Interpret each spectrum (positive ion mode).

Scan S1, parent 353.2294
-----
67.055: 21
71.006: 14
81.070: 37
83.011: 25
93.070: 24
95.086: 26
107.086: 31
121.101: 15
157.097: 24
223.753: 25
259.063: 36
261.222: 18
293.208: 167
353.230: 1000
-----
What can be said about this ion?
C18H34NaO5+; most likely C18H34O5 as [M+Na]+. No structure assigned. It comes off at 309 s.

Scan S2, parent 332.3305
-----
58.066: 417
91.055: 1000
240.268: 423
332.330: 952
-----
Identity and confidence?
[M]+ of C23H42N: Benzyl-dimethyl-tetradecylammonium, CCCCCCCCCCCCCC[N+](C)(C)Cc1ccccc1, or an isomer much like it. Likely class: Benzene and substituted derivatives. It comes off at 309 s.
Chance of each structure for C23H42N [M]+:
Benzyl-dimethyl-tetradecylammonium, CCCCCCCCCCCCCC[N+](C)(C)Cc1ccccc1, p=0.97
other, p=0.03

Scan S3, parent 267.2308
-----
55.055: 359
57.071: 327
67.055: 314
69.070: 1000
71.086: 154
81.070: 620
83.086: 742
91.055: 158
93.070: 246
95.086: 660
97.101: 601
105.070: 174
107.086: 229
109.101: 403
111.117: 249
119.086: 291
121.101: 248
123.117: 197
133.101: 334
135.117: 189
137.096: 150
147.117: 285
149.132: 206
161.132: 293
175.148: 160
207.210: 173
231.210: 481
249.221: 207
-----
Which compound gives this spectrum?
Ion formula C17H31O2+; adduct and structure open. It comes off at 311 s.

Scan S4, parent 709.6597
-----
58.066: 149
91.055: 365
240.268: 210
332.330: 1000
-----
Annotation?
Unknown. It comes off at 316 s.

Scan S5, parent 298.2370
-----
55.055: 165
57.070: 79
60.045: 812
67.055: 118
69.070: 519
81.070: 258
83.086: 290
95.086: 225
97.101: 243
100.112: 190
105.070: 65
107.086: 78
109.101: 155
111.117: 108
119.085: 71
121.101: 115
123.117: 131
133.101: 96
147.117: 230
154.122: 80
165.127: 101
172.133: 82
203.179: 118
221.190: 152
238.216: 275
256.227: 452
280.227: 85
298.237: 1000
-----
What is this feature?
Ion formula C17H32NO3+; adduct and structure open. It comes off at 316 s.

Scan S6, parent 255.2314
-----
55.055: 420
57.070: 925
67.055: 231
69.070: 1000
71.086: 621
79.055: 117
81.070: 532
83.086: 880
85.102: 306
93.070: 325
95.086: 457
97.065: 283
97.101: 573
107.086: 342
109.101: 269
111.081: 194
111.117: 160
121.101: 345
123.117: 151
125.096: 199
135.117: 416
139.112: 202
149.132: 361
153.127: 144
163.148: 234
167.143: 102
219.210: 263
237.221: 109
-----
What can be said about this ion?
Ion formula C16H31O2+; adduct and structure open. Likely class: Fatty Acyls. It comes off at 320 s.

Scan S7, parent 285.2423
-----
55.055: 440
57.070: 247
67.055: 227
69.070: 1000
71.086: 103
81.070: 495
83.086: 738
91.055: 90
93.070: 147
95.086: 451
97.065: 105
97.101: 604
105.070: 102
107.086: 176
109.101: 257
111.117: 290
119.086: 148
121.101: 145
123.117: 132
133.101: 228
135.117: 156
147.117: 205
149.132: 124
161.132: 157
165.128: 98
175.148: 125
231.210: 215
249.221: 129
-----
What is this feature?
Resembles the [M+H]+ spectrum of Methyl 12-hydroxyoctadecanoate (CCCCCCC(O)CCCCCCCCCCC(=O)OC, m/z 315.2894); the precursor differs by -C2H6. 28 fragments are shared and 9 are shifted. Formula C17H32O3, [M+H]+. The link is tentative. It comes off at 320 s.

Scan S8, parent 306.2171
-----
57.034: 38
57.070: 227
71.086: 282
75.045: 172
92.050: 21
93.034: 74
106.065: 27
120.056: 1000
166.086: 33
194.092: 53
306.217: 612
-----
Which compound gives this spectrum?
C17H28N3O2+; most likely C17H27N3O2 as [M+H]+. No structure assigned. Likely class: Benzotriazoles. It comes off at 323 s.
Chance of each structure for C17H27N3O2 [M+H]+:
CCCCC(CC)COCC(O)Cn1nnc2ccccc21 (in silico), p=0.15
other, p=0.85

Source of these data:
Organism or sample type: Streptomyces sp.
Instrument: Q Exactive HF
Study design: Non-targeted metabolomics of extracts from Streptomyces isolates, intended for natural product discovery in a teaching class. Extracts of several isolates are compared with a media blank and a QC mix.
Title: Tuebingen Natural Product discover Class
